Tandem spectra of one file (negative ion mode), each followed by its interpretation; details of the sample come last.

{"spectrumId": "F1", "pepmass": 571.2887, "chargeState": "1-", "mz_values": [78.9577, 96.9684, 150.9798, 152.9949, 153.9981, 171.0058, 223.0013, 241.0115, 242.0140, 255.2327, 256.2366, 315.0491, 391.2252, 392.2307, 571.2887], "intensity_values": [79, 17, 1, 68, 1, 1, 3, 39, 1, 78, 8, 10, 6, 1, 100], "assignment": ["", "", "", "", "", "", "", "C6H10O8P-", "", "C16H31O2-", "", "C9H16O10P-", "C19H36O6P-", "", "precursor"]}
LPI 16:0, C25H49O12P, [M-H]-; lysophosphatidylinositol by its class-specific fragments. Collision energy 27.5.

{"spectrumId": "F2", "pepmass": 567.1144, "chargeState": "1-", "mz_values": [61.9870, 119.0493, 211.0393, 227.0344, 239.0341, 255.0297, 259.0231, 267.0294, 271.0256, 272.0327, 273.0400, 283.0246, 284.0280, 285.0401, 297.0386, 301.0352, 302.0377, 309.0401, 313.0356, 325.0348, 331.0457, 403.0681, 404.0717, 421.0774, 422.0812, 447.0716, 523.1248, 567.1135], "intensity_values": [2, 8, 3, 6, 2, 9, 3, 2, 4, 2, 7, 100, 8, 2, 2, 25, 2, 3, 3, 5, 11, 25, 3, 29, 3, 7, 10, 41], "assignment": ["", "", "", "", "", "", "", "", "", "", "C14H9O6-", "", "", "C15H9O6-", "", "C15H9O7-", "", "C17H9O6-", "C16H9O7-", "C17H9O7-", "C16H11O8-", "C19H15O10-", "", "C19H17O11-", "", "", "", "precursor"]}
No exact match. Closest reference: Orientin-2''-O-p-trans-coumarate, O=C(C=Cc1ccc(O)cc1)OC1C(c2c(O)cc(O)c3c(=O)cc(-c4ccc(O)c(O)c4)oc23)OC(CO)C(O)C1O ([M-H]- 593.1301), shifted by -26.0157 (-C2H2). (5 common, 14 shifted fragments) So [M-H]- of C28H24O13. Probably C2H2 fewer; the site is not known. The formula is firmer than the structure. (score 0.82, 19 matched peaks). Collision energy 27.5.

{"spectrumId": "F3", "pepmass": 567.1358, "chargeState": "1-", "mz_values": [59.0126, 71.0126, 101.0233, 108.0206, 243.0290, 244.0376, 258.0164, 259.0242, 271.0249, 272.0325, 273.0369, 283.0241, 285.0395, 299.0190, 300.0271, 301.0356, 302.0391, 303.0409, 304.0219, 315.0510, 316.0541, 330.0368, 345.0611, 346.0653, 357.0612, 399.0729, 523.2742, 567.1353], "intensity_values": [4, 2, 2, 2, 5, 2, 5, 7, 20, 100, 8, 4, 2, 3, 6, 4, 4, 4, 8, 88, 9, 3, 26, 3, 2, 4, 2, 59], "assignment": ["", "", "", "", "", "", "", "C13H7O6-", "", "C14H8O6-•", "", "", "", "", "", "", "", "", "", "C16H11O7-", "", "", "C17H13O8-", "", "C18H13O8-", "C20H15O9-", "", "precursor"]}
Putatively Polygalaxanthone III (C25H28O15, [M-H]-): COc1cc2c(=O)c3c(O)c(C4OC(COC5OCC(O)(CO)C5O)C(O)C(O)C4O)c(O)cc3oc2cc1O Isomers are not excluded. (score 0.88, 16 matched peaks). Collision energy 27.5.

{"spectrumId": "F4", "pepmass": 555.1143, "chargeState": "1-", "mz_values": [93.0334, 108.0207, 137.0235, 138.0267, 152.0108, 167.0342, 198.0316, 225.1133, 229.0142, 243.1235, 254.0218, 255.0253, 271.0246, 272.0327, 273.0368, 282.0170, 283.0207, 297.0403, 298.0117, 298.0434, 300.0268, 304.0219, 315.0507, 345.0615, 387.1654, 417.0827, 418.0871, 435.0934], "intensity_values": [32, 2, 56, 3, 5, 11, 1, 2, 1, 1, 20, 2, 4, 19, 2, 71, 8, 100, 1, 10, 1, 1, 8, 2, 2, 50, 6, 9], "assignment": ["", "", "", "", "", "", "", "", "", "", "", "", "", "C14H8O6-•", "", "", "", "C16H9O6-", "", "", "", "", "C16H11O7-", "", "", "C20H17O10-", "", "C20H19O11-"]}
Likely formula C27H24O13 ([M-H]-, ion C27H23O13-). Collision energy 27.5.

{"spectrumId": "F5", "pepmass": 575.1403, "chargeState": "1-", "mz_values": [57.0332, 59.0125, 71.0125, 99.0438, 101.0231, 117.0335, 127.0754, 161.0446, 163.0604, 171.0652, 227.0343, 255.0299, 269.0460, 283.0251, 283.0607, 284.0284, 301.0363, 311.0560, 312.0594, 325.0352, 341.0663, 403.0667, 404.0700, 413.0888, 431.0980, 455.0972, 473.1060, 575.1392], "intensity_values": [6, 8, 3, 4, 5, 4, 12, 6, 5, 7, 5, 6, 2, 100, 18, 8, 3, 41, 4, 4, 12, 28, 3, 4, 9, 5, 5, 14], "assignment": ["", "", "", "", "", "", "", "", "", "", "C13H7O4-", "", "", "", "C16H11O5-", "", "", "C17H11O6-", "", "", "C18H13O7-", "C19H15O10-", "", "C21H17O9-", "C21H19O10-", "", "", "precursor"]}
Likely formula C27H28O14 ([M-H]-, ion C27H27O14-). Collision energy 27.5.

{"spectrumId": "F6", "pepmass": 543.2811, "chargeState": "1-", "mz_values": [59.0125, 71.0125, 71.0490, 81.0334, 85.0283, 89.0232, 95.0489, 101.0233, 109.0648, 111.0441, 113.0232, 123.0804, 127.0753, 137.0963, 145.0651, 149.0961, 161.0446, 167.1071, 195.1382, 245.1908, 253.0927, 254.0964, 271.1695, 287.1642, 289.1809, 290.1845, 307.1913], "intensity_values": [8, 5, 2, 1, 1, 5, 1, 5, 9, 3, 2, 1, 1, 1, 1, 1, 2, 2, 3, 4, 18, 1, 1, 1, 100, 11, 6], "assignment": ["", "", "", "", "", "", "", "", "", "", "", "", "", "", "", "", "", "", "", "", "C9H17O8-", "", "", "", "C18H25O3-", "", "C18H27O4-"]}
Likely formula C27H44O11 ([M-H]-, ion C27H43O11-). Collision energy 27.5.

{"spectrumId": "F7", "pepmass": 545.2969, "chargeState": "1-", "mz_values": [59.0125, 71.0126, 85.0281, 89.0231, 101.0233, 113.0233, 119.0338, 121.1009, 125.0961, 161.0445, 171.1021, 185.1172, 195.1386, 207.1747, 211.1334, 212.1366, 221.1534, 223.1697, 233.1543, 251.1650, 252.1675, 253.0926, 254.0956, 273.1859, 291.1967, 292.1996, 309.2070, 310.2104], "intensity_values": [17, 10, 3, 10, 11, 5, 4, 3, 4, 5, 9, 5, 6, 4, 62, 3, 5, 13, 10, 56, 4, 55, 3, 5, 71, 7, 100, 11], "assignment": ["", "", "", "", "", "", "", "", "", "", "C9H15O3-", "", "C12H19O2-", "", "C12H19O3-", "", "", "C14H23O2-", "C15H21O2-", "C15H23O3-", "", "C9H17O8-", "", "C18H25O2-", "C18H27O3-", "", "C18H29O4-", ""]}
Ion formula C27H45O11-; adduct and structure open. Collision energy 27.5.

{"spectrumId": "F8", "pepmass": 541.0990, "chargeState": "1-", "mz_values": [61.9870, 93.0334, 137.0234, 183.0444, 211.0395, 227.0345, 238.0267, 239.0347, 254.0213, 255.0297, 266.0220, 271.0251, 272.0326, 283.0247, 284.0281, 285.0401, 301.0352, 325.0351, 403.0670, 404.0704, 541.0996], "intensity_values": [5, 8, 9, 2, 3, 6, 1, 1, 1, 9, 1, 1, 1, 100, 9, 1, 2, 2, 42, 6, 3], "assignment": ["", "", "", "", "", "C13H7O4-", "", "", "", "", "", "", "", "", "", "", "", "", "C19H15O10-", "", "precursor"]}
Likely formula C26H22O13 ([M-H]-, ion C26H21O13-). Class: Benzopyrans. Collision energy 27.5.
Possible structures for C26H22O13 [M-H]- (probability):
muraxanthone, O=C(OC1C(c2c(O)cc3oc4cc(O)c(O)cc4c(=O)c3c2O)OC(CO)C(O)C1O)c1ccc(O)cc1, p=0.30
other, p=0.70

{"spectrumId": "F9", "pepmass": 563.1406, "chargeState": "1-", "mz_values": [95.0490, 97.0647, 115.0755, 159.0654, 183.0447, 211.0393, 227.0345, 238.0257, 239.0343, 254.0212, 255.0297, 259.0250, 271.0246, 272.0321, 283.0247, 284.0282, 285.0403, 297.0399, 301.0353, 313.0354, 325.0351, 331.0457, 403.0670, 404.0709, 415.1028, 443.0982, 444.1016, 563.1405], "intensity_values": [2, 8, 2, 11, 2, 3, 6, 1, 1, 1, 7, 1, 2, 1, 100, 10, 2, 1, 2, 1, 4, 1, 29, 4, 3, 8, 1, 19], "assignment": ["", "", "", "", "", "", "C13H7O4-", "", "", "", "", "", "", "", "", "", "", "", "", "", "C17H9O7-", "", "C19H15O10-", "", "", "C22H19O10-", "", "precursor"]}
Likely formula C26H28O14 ([M-H]-, ion C26H27O14-). Collision energy 27.5.
Possible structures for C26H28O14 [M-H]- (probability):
O=C(O)CCCCCC(=O)OC1C(c2c(O)cc3oc4cc(O)c(O)cc4c(=O)c3c2O)OC(CO)C(O)C1O (in silico), p=0.13
other, p=0.87

{"spectrumId": "F10", "pepmass": 561.2916, "chargeState": "1-", "mz_values": [59.0125, 71.0125, 83.0489, 85.0283, 89.0232, 101.0233, 109.0647, 113.0233, 125.0961, 127.0758, 135.0806, 153.0911, 161.0446, 171.1018, 185.1178, 197.1177, 209.1178, 210.1210, 211.1334, 253.0926, 289.1812, 307.1914, 308.1952, 325.2020, 326.2052, 543.2799, 544.2841, 561.2925], "intensity_values": [24, 18, 6, 5, 17, 17, 10, 10, 6, 5, 5, 32, 7, 44, 8, 26, 76, 6, 13, 61, 17, 96, 10, 100, 9, 24, 5, 15], "assignment": ["", "", "", "", "", "", "", "", "", "C7H11O2-", "", "", "", "", "C10H17O3-", "C11H17O3-", "C12H17O3-", "", "C12H19O3-", "C9H17O8-", "C18H25O3-", "C18H27O4-", "", "C18H29O5-", "", "", "", "precursor"]}
Ion formula C27H45O12-; adduct and structure open. Collision energy 27.5.

{"spectrumId": "F11", "pepmass": 557.0933, "chargeState": "1-", "mz_values": [93.0331, 109.0283, 137.0236, 149.0231, 153.0183, 227.0340, 253.0132, 255.0295, 259.0243, 271.0247, 273.0381, 274.0117, 275.0184, 281.0085, 283.0246, 284.0284, 299.0195, 300.0232, 301.0350, 317.0293, 331.0466, 403.0668, 404.0703, 419.0614, 420.0642, 421.0777, 437.0719, 557.0933], "intensity_values": [5, 22, 9, 6, 19, 6, 4, 11, 5, 14, 4, 48, 10, 5, 74, 7, 100, 9, 14, 7, 6, 27, 4, 59, 7, 19, 9, 53], "assignment": ["", "", "", "", "", "", "", "", "C13H7O6-", "", "", "", "", "", "", "", "", "", "C15H9O7-", "", "C16H11O8-", "C19H15O10-", "", "C19H15O11-", "", "C19H17O11-", "C19H17O12-", "precursor"]}
Likely formula C26H22O14 ([M-H]-, ion C26H21O14-). Collision energy 27.5.
Possible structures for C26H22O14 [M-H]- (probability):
O=C(OC1C(c2c(O)cc3oc4cc(O)c(O)c(O)c4c(=O)c3c2O)OC(CO)C(O)C1O)c1ccc(O)cc1 (in silico), p=0.07
O=C(OC1C(c2c(O)cc3oc4c(O)c(O)c(O)cc4c(=O)c3c2O)OC(CO)C(O)C1O)c1ccc(O)cc1 (in silico), p=0.04
O=C(OC1C(c2c(O)c(O)c3oc4cc(O)c(O)cc4c(=O)c3c2O)OC(CO)C(O)C1O)c1ccc(O)cc1 (in silico), p=0.03
other, p=0.86

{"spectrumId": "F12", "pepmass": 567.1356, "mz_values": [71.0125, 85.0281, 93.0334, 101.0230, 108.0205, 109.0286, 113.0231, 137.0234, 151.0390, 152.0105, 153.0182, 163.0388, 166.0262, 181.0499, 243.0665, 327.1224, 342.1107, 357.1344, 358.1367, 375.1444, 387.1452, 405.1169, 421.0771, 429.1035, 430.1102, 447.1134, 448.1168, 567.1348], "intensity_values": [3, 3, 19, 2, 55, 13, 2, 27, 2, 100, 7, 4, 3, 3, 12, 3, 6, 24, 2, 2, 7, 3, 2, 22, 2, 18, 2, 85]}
Unknown. Collision energy 27.5.

{"spectrumId": "F13", "pepmass": 543.2812, "chargeState": "1-", "mz_values": [57.0331, 59.0125, 71.0125, 81.0332, 85.0281, 89.0231, 97.0284, 101.0233, 113.0234, 119.0339, 123.0438, 125.0961, 137.0967, 161.0441, 163.1119, 185.1178, 191.1436, 207.1019, 217.1602, 225.1125, 245.1908, 246.1949, 253.0927, 271.1705, 289.1809, 290.1843, 307.1914, 308.1949], "intensity_values": [2, 43, 8, 2, 2, 7, 2, 7, 3, 2, 3, 4, 3, 3, 7, 6, 9, 5, 1, 5, 14, 1, 27, 2, 100, 12, 45, 5], "assignment": ["", "", "", "", "", "", "", "", "", "", "", "", "", "", "", "C10H17O3-", "C13H19O-", "", "", "", "C17H25O-", "", "C9H17O8-", "", "C18H25O3-", "", "C18H27O4-", ""]}
Ion formula C27H43O11-; adduct and structure open. Collision energy 27.5.

{"spectrumId": "F14", "pepmass": 559.2756, "chargeState": "1-", "mz_values": [59.0125, 71.0125, 83.0489, 89.0232, 101.0232, 107.0491, 113.0233, 125.0960, 135.0801, 153.0911, 161.0448, 163.1121, 171.1018, 197.1177, 207.1018, 209.1177, 210.1208, 225.1128, 253.0923, 261.1853, 279.1953, 287.1654, 305.1758, 306.1799, 323.1859, 541.2651, 542.2723, 559.2758], "intensity_values": [17, 12, 7, 10, 10, 6, 5, 7, 4, 9, 4, 7, 8, 20, 6, 96, 5, 4, 32, 5, 6, 16, 100, 9, 21, 29, 5, 14], "assignment": ["", "", "", "", "", "", "", "", "", "", "", "", "", "C11H17O3-", "", "C12H17O3-", "", "C12H17O4-", "C9H17O8-", "", "", "C18H23O3-", "C18H25O4-", "", "C18H27O5-", "C27H41O11- loss of H2O", "", "precursor"]}
Ion formula C27H43O12-; adduct and structure open. Collision energy 27.5.

{"spectrumId": "F15", "pepmass": 553.1200, "chargeState": "1-", "mz_values": [109.0283, 151.0395, 165.0550, 242.0226, 258.0164, 259.0242, 270.0168, 271.0249, 272.0327, 285.0402, 286.0442, 298.0118, 298.0837, 299.0181, 301.0345, 313.0353, 313.1090, 315.0524, 343.1184, 361.1299, 373.1292, 385.0576, 391.1395, 403.0663, 463.0883, 464.0915, 535.1103, 553.1197], "intensity_values": [5, 5, 4, 4, 14, 14, 6, 20, 16, 42, 3, 53, 4, 8, 4, 41, 10, 10, 12, 12, 4, 4, 9, 21, 56, 7, 10, 100], "assignment": ["", "C8H7O3-", "C9H9O3-", "", "", "", "", "", "C14H8O6-•", "C15H9O6-", "", "", "", "", "", "C16H9O7-", "C18H17O5-", "C16H11O7-", "C19H19O6-", "C19H21O7-", "C20H21O7-", "C19H13O9-", "C20H23O8-", "C19H15O10-", "C21H19O12- loss of C3H6O3", "", "C24H23O14- loss of H2O", "precursor"]}
Likely formula C24H26O15 ([M-H]-, ion C24H25O15-). Class: Benzopyrans. Collision energy 27.5.

{"spectrumId": "F16", "pepmass": 545.2967, "chargeState": "1-", "mz_values": [59.0125, 71.0125, 71.0488, 73.0281, 85.0284, 89.0231, 101.0232, 113.0232, 125.0960, 161.0447, 171.1017, 185.1175, 195.1383, 207.1748, 211.1333, 212.1367, 221.1537, 223.1699, 233.1543, 251.1650, 252.1689, 253.0926, 254.0956, 273.1870, 291.1965, 292.1998, 309.2070, 310.2104], "intensity_values": [13, 10, 2, 2, 4, 10, 12, 5, 3, 6, 5, 4, 6, 4, 37, 2, 5, 19, 9, 57, 5, 48, 3, 4, 45, 5, 100, 12], "assignment": ["", "", "", "", "", "", "", "", "", "", "", "", "", "", "C12H19O3-", "", "", "C14H23O2-", "C15H21O2-", "C15H23O3-", "", "C9H17O8-", "", "", "C18H27O3-", "", "C18H29O4-", ""]}
Ion formula C27H45O11-; adduct and structure open. Collision energy 27.5.

{"spectrumId": "F17", "pepmass": 571.1090, "chargeState": "1-", "mz_values": [123.0439, 167.0343, 183.0445, 211.0396, 227.0347, 238.0263, 239.0344, 254.0214, 255.0297, 259.0242, 267.0297, 271.0249, 272.0309, 273.0404, 283.0246, 284.0281, 285.0395, 296.0326, 297.0401, 301.0352, 313.0347, 325.0352, 331.0455, 403.0667, 404.0706, 421.0775, 451.0666, 571.1091], "intensity_values": [1, 2, 2, 4, 6, 2, 1, 1, 9, 1, 1, 2, 1, 3, 100, 8, 2, 1, 1, 9, 1, 5, 4, 22, 2, 4, 5, 13], "assignment": ["", "", "", "", "C13H7O4-", "", "", "", "", "", "", "", "", "", "", "", "", "", "", "C15H9O7-", "", "C17H9O7-", "C16H11O8-", "C19H15O10-", "", "", "C23H15O10-", "precursor"]}
Likely formula C27H24O14 ([M-H]-, ion C27H23O14-). Collision energy 27.5.
Possible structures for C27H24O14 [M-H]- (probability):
COc1cc(C(=O)OC2C(c3c(O)cc4oc5cc(O)c(O)cc5c(=O)c4c3O)OC(CO)C(O)C2O)ccc1O (in silico), p=0.19
COc1ccc(C(=O)OC2C(c3c(O)cc4oc5cc(O)c(O)cc5c(=O)c4c3O)OC(CO)C(O)C2O)cc1O (in silico), p=0.04
other, p=0.77

{"spectrumId": "F18", "pepmass": 565.1199, "chargeState": "1-", "mz_values": [57.0332, 99.0439, 109.0284, 125.0234, 151.0026, 161.0448, 229.0503, 243.0300, 258.0168, 259.0244, 271.0249, 271.0608, 272.0321, 273.0404, 285.0400, 299.0204, 301.0352, 302.0388, 313.0358, 315.0510, 331.0459, 332.0486, 343.0454, 385.0562, 403.0652, 403.1151, 445.1143, 475.1230], "intensity_values": [4, 3, 2, 3, 4, 3, 3, 2, 14, 12, 18, 3, 13, 14, 7, 2, 100, 9, 8, 2, 51, 5, 2, 5, 4, 5, 14, 6], "assignment": ["", "", "", "", "", "", "", "", "", "C13H7O6-", "", "", "C14H8O6-•", "C14H9O6-", "C15H9O6-", "", "C15H9O7-", "", "C16H9O7-", "", "C16H11O8-", "", "", "C19H13O9-", "", "", "C22H21O10-", ""]}
Likely formula C25H26O15 ([M-H]-, ion C25H25O15-). Class: Benzopyrans. Collision energy 27.5.
Possible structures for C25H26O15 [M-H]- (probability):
CC(O)(CC(=O)O)CC(=O)OCC1OC(c2c(O)cc3oc4cc(O)c(O)cc4c(=O)c3c2O)C(O)C(O)C1O (in silico), p=0.13
other, p=0.87

{"spectrumId": "F19", "pepmass": 561.2916, "chargeState": "1-", "mz_values": [59.0125, 71.0125, 73.0281, 83.0489, 85.0283, 89.0231, 101.0233, 109.0648, 113.0234, 125.0965, 127.0752, 153.0912, 161.0449, 171.1018, 185.1175, 197.1179, 209.1178, 210.1213, 211.1333, 253.0926, 289.1810, 307.1915, 308.1952, 325.2019, 326.2058, 543.2809, 544.2852, 561.2909], "intensity_values": [19, 18, 4, 5, 5, 13, 15, 7, 6, 7, 5, 29, 6, 41, 6, 23, 66, 5, 10, 49, 13, 100, 10, 86, 11, 24, 5, 14], "assignment": ["", "", "", "", "", "", "", "", "", "C8H13O-", "", "", "C6H9O5-", "", "", "C11H17O3-", "C12H17O3-", "", "C12H19O3-", "C9H17O8-", "C18H25O3-", "C18H27O4-", "", "C18H29O5-", "", "C27H43O11- loss of H2O", "", "precursor"]}
Ion formula C27H45O12-; adduct and structure open. Collision energy 27.5.

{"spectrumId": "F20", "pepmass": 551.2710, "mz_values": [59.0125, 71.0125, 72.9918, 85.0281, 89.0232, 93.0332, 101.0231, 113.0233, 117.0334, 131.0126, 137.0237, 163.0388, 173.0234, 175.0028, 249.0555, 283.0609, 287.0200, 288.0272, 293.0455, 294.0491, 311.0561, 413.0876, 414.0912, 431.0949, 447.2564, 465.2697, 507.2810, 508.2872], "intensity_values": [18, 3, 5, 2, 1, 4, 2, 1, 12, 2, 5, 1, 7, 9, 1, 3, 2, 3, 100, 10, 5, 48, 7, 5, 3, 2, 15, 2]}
Unknown. Collision energy 27.5.

{"spectrumId": "F21", "pepmass": 557.0936, "chargeState": "1-", "mz_values": [91.0177, 109.0284, 153.0184, 154.0218, 183.0442, 211.0392, 227.0345, 255.0295, 258.0172, 259.0243, 271.0249, 272.0318, 273.0402, 283.0246, 284.0281, 285.0406, 299.0211, 301.0353, 302.0390, 313.0349, 325.0349, 331.0460, 403.0667, 404.0699, 421.0774, 422.0799, 437.0511, 557.0936], "intensity_values": [1, 33, 41, 2, 1, 2, 4, 5, 2, 6, 5, 4, 5, 100, 9, 2, 2, 24, 2, 2, 2, 12, 39, 5, 34, 4, 3, 33], "assignment": ["", "", "", "", "", "", "", "", "", "C13H7O6-", "", "", "C14H9O6-", "", "", "", "", "C15H9O7-", "", "", "", "C16H11O8-", "C19H15O10-", "", "C19H17O11-", "", "", "precursor"]}
Likely formula C26H22O14 ([M-H]-, ion C26H21O14-). Class: Benzopyrans. Collision energy 27.5.

{"spectrumId": "F22", "pepmass": 541.0987, "chargeState": "1-", "mz_values": [93.0334, 137.0235, 183.0442, 199.0391, 211.0394, 227.0346, 238.0258, 239.0348, 254.0212, 255.0298, 259.0246, 267.0302, 271.0246, 272.0315, 273.0401, 283.0247, 284.0283, 285.0403, 297.0385, 301.0352, 313.0354, 325.0353, 331.0455, 403.0668, 404.0704, 421.0758, 422.0826, 541.0992], "intensity_values": [3, 4, 3, 1, 4, 7, 2, 2, 1, 11, 2, 1, 3, 1, 4, 100, 10, 2, 2, 10, 2, 4, 5, 31, 4, 8, 2, 15], "assignment": ["", "", "", "", "", "C13H7O4-", "", "", "", "", "", "", "", "", "C14H9O6-", "", "", "", "", "C15H9O7-", "", "", "C16H11O8-", "C19H15O10-", "", "", "", "precursor"]}
Likely formula C26H22O13 ([M-H]-, ion C26H21O13-). Class: Benzopyrans. Collision energy 27.5.
Possible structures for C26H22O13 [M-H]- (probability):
muraxanthone, O=C(OC1C(c2c(O)cc3oc4cc(O)c(O)cc4c(=O)c3c2O)OC(CO)C(O)C1O)c1ccc(O)cc1, p=0.30
other, p=0.70

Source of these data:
Organism listed for the study: Bombax ceiba
Instrument: Q Exactive
Project: Reference metabolome of Bombax ceiba, several tissues, redundant spectra removed
